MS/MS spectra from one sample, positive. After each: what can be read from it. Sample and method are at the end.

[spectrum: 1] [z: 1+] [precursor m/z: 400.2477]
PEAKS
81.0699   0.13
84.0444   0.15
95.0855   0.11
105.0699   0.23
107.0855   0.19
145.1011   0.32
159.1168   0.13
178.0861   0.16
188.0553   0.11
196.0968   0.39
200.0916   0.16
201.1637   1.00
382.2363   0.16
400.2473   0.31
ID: Level 3: C24H33NO4 | [M+H]+ | Altersetin or isomer | CC=CC=CC1C=CC2CC(C)CCC2C1(C)C(O)=C1C(=O)C(C(C)O)N=C1O Could also be CC=CC=CC1C=CC2CC(C)CCC2C1(C)C(=O)c1c(O)[nH]c(C(C)O)c1O. Retention 8.8 min.

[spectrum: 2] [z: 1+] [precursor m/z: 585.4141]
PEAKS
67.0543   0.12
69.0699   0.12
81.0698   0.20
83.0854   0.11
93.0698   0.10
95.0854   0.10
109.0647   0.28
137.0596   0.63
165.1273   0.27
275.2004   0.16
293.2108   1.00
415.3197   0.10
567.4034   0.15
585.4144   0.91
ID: Ion formula C36H57O6+; adduct and structure open. Confidence 0.96. Retention 8.5 min.

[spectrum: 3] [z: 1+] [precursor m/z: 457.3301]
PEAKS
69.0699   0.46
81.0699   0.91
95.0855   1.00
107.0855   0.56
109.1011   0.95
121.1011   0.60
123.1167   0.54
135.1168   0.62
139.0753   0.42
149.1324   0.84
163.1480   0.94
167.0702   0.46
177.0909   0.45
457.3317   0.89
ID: Ion formula C29H45O4+; adduct and structure open. Likely class: Prenol lipids. Confidence 1.00. Retention 8.7 min.

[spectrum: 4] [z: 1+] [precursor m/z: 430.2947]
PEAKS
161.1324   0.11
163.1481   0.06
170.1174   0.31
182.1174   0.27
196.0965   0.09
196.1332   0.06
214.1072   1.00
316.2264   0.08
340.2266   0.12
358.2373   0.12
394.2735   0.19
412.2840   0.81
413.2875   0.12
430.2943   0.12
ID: Level 2: C26H39NO4 | [M+H]+ | CCC(C)c1c(O)c(C(=O)C2C3C(C)CC(C)CC3C=CC2C2(C)OC2C)c(O)n1C. Retention 8.6 min.

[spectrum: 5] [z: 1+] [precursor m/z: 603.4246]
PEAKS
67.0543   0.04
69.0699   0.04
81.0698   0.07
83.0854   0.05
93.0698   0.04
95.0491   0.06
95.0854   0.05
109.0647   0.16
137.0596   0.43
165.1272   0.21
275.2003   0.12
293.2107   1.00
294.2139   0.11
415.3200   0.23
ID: Ion formula probably C36H59O7+. Confidence 0.77. Retention 8.7 min.

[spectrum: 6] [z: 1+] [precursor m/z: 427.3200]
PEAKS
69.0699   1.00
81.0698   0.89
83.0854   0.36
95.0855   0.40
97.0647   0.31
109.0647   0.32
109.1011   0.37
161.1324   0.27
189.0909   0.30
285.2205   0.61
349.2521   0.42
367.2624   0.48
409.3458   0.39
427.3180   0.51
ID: Ion formula C28H43O3+; adduct and structure open. Confidence 1.00. Retention 8.7 min.

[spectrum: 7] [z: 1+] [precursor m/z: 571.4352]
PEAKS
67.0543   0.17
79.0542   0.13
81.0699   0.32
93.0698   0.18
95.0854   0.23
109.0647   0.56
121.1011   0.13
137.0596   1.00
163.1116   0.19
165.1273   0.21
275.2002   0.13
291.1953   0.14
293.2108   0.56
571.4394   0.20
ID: Ion formula C36H59O5+; adduct and structure open. Confidence 0.92. Retention 8.7 min.

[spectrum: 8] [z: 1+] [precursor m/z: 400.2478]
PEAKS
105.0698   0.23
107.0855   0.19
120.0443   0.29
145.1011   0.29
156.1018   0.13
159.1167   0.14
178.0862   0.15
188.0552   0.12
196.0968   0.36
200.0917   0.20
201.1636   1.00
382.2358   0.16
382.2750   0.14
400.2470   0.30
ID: C24H33NO4, [M+H]+: Altersetin or an isomer (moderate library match). CC=CC=CC1C=CC2CC(C)CCC2C1(C)C(O)=C1C(=O)C(C(C)O)N=C1O The isomer CC=CC=CC1C=CC2CC(C)CCC2C1(C)C(=O)c1c(O)[nH]c(C(C)O)c1O fits about as well. Retention 8.6 min.

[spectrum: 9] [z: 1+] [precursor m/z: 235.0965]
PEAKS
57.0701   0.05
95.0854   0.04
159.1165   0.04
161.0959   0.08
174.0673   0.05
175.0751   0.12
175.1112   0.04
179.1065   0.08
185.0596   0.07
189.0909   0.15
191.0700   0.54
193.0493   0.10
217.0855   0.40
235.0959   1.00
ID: Ion C13H15O4+, likely [M+H]+ of C13H14O4; structure open. Confidence 0.83. Retention 8.7 min.

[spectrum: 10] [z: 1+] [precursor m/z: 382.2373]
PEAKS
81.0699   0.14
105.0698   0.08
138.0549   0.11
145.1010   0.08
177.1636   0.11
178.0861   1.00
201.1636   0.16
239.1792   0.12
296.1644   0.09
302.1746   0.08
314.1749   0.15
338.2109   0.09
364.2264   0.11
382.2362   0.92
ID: Ion formula C24H32NO3+; adduct and structure open. Confidence 0.99. Retention 8.6 min.

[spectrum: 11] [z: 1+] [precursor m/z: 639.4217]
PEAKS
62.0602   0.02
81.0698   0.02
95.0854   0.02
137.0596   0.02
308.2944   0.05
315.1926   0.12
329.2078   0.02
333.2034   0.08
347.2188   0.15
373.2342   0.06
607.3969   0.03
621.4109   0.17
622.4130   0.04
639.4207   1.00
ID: Ion C37H60NaO7+, likely [M+Na]+ of C37H60O7; structure open. Confidence 0.91. Retention 8.7 min.

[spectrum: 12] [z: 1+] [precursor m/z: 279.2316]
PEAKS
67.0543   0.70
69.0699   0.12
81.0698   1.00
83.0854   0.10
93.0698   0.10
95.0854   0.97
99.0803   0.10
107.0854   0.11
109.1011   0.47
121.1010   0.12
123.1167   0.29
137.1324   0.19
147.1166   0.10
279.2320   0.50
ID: Ion formula C18H31O2+; adduct and structure open. Likely class: Fatty Acyls. Confidence 1.00. Retention 8.5 min.

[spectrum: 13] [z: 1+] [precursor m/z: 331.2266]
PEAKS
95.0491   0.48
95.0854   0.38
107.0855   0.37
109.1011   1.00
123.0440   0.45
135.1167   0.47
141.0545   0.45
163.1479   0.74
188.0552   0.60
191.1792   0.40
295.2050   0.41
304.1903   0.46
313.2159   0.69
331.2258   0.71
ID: Ion formula C21H31O3+; adduct and structure open. Confidence 0.97. Retention 8.7 min.

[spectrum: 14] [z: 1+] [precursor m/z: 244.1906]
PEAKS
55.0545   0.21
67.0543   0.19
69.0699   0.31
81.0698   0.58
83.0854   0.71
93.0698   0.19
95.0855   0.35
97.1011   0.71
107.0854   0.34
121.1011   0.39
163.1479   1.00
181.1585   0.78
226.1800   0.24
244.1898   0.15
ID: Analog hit: Brassylic acid | O=C(O)CCCCCCCCCCCC(=O)O | [M+H]+ | delta -0.9840 | +HN -O. (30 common, 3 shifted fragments) Likely C13H25NO3, observed as [M+H]+. Most simply O replaced by NH (such as acid to amide), position undetermined. The scaffold is a hypothesis. Retention 8.5 min.

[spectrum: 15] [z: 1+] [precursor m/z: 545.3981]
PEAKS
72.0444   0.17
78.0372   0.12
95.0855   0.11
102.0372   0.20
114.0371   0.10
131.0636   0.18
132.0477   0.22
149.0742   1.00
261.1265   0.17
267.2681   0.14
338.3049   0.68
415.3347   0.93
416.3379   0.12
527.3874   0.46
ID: Ion C29H57N2O5S+, likely [M+H]+ of C29H56N2O5S; structure open. Confidence 0.96. Retention 8.7 min.
Candidates for C29H56N2O5S [M+H]+, with the chance of each: CCCCCCCCCCCCCCCCCC(=O)SCCNC(=O)CCNC(=O)C(O)C(C)(C)CO (in silico) (21%) | something else (79%)

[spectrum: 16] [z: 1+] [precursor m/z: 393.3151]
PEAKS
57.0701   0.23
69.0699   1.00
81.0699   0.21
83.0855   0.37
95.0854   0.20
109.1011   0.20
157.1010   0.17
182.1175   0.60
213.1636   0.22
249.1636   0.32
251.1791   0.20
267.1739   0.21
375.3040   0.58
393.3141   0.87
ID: Ion formula C28H41O+; adduct and structure open. Confidence 0.96. Retention 8.7 min.

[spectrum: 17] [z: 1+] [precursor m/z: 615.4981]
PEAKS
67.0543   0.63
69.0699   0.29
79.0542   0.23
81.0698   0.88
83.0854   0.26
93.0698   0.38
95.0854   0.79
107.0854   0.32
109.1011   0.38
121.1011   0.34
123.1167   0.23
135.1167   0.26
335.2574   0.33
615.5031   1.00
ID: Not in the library, but it fragments like DG 36:6 offset by +2.0157 = +H2. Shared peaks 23, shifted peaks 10. That gives C39H66O5 ([M+H]+). Probably two more hydrogens (a reduced form); the site is not known. The link is tentative. Retention 8.6 min.

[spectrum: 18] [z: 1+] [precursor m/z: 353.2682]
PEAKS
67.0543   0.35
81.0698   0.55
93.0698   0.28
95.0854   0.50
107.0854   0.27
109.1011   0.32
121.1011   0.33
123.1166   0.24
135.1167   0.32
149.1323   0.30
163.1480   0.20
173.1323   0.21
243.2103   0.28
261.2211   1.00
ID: [M+H]+ of MG 18:3, C21H36O4. Confidence 0.93. Retention 8.7 min.

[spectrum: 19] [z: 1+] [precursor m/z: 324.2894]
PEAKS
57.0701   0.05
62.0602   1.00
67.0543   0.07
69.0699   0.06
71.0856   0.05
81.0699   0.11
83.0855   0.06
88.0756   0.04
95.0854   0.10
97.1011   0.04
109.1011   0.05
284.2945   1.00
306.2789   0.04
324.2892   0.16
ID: NAE 18:2, C20H37NO2, [M+H]+; N-acylethanolamine by its class-specific fragments. Retention 8.6 min.

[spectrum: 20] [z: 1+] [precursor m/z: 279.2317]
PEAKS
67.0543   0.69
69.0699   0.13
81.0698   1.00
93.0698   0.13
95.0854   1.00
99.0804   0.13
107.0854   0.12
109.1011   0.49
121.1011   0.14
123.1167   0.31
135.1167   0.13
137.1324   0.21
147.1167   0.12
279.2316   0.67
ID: Ion formula C18H31O2+; adduct and structure open. Confidence 1.00. Retention 8.7 min.

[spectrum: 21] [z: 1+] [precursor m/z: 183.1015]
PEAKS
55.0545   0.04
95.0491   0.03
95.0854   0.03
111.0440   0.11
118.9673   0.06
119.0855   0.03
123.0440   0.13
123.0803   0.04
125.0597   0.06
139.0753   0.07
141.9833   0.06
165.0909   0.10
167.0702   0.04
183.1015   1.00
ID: Ion formula C10H15O3+; adduct and structure open. Confidence 1.00. Retention 8.6 min.

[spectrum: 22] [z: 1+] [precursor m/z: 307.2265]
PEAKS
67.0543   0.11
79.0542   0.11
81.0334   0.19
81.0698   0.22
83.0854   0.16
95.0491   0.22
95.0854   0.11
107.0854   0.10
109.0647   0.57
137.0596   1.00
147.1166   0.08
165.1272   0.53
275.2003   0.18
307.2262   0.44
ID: Ion formula C19H31O3+; adduct and structure open. Confidence 1.00. Retention 8.6 min.

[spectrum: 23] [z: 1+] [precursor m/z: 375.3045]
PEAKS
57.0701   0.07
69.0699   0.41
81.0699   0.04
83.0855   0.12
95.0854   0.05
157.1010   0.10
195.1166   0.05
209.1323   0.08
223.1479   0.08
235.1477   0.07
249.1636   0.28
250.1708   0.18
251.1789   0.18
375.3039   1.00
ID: Ion formula C28H39+; adduct and structure open. Confidence 1.00. Retention 8.6 min.

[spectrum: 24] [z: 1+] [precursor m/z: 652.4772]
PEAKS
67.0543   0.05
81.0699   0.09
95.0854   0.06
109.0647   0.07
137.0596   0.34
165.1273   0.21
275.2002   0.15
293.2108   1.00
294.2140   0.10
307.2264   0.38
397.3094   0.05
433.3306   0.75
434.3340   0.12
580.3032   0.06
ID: Ion C37H66NO8+, likely [M+NH4]+ of C37H62O8; structure open. This ion alone may not settle the call. Confidence 0.91. Retention 8.7 min.

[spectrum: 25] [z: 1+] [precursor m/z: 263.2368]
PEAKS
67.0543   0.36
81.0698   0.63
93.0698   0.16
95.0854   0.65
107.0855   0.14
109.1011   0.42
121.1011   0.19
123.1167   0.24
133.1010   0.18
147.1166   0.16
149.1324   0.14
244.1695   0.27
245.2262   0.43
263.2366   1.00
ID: Ion formula C18H31O+; adduct and structure open. Likely class: Fatty Acyls. May be an in-source fragment. Confidence 1.00. Retention 8.7 min.

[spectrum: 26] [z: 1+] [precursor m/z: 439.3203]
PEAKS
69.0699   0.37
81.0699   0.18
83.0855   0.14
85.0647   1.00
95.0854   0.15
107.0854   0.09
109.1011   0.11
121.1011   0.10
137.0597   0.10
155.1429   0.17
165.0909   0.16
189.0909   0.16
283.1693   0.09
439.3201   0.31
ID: Ion formula C29H43O3+; adduct and structure open. Confidence 0.98. Retention 8.6 min.

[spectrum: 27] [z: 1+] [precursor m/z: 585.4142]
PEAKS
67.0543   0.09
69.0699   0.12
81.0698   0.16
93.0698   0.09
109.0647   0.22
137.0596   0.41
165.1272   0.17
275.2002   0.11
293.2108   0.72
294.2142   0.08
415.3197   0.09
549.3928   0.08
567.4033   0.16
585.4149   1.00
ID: Ion formula C36H57O6+; adduct and structure open. Confidence 0.96. Retention 8.7 min.

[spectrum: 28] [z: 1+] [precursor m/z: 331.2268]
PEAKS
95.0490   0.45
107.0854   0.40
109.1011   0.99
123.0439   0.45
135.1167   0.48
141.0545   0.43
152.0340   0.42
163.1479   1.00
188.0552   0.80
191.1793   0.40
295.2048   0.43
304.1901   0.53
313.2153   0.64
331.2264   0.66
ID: Ion formula C21H31O3+; adduct and structure open. Confidence 0.97. Retention 8.5 min.

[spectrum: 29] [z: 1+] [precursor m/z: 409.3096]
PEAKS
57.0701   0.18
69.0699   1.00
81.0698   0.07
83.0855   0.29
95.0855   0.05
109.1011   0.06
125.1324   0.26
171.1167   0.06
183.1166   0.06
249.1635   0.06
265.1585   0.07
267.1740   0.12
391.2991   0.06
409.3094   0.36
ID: Ion formula C28H41O2+; adduct and structure open. Confidence 0.97. Retention 8.6 min.

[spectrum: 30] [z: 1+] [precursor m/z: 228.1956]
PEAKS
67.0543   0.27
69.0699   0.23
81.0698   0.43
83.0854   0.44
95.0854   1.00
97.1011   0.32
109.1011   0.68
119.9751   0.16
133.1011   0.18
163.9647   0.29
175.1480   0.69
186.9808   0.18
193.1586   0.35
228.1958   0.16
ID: Ion formula C13H26NO2+; adduct and structure open. Confidence 1.00. Retention 8.5 min.

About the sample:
Source: Alternaria
MS platform: Q Exactive
This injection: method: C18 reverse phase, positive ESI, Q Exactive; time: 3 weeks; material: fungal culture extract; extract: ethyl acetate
Title: Chemical and Genetic Fungal Diversity
Accession: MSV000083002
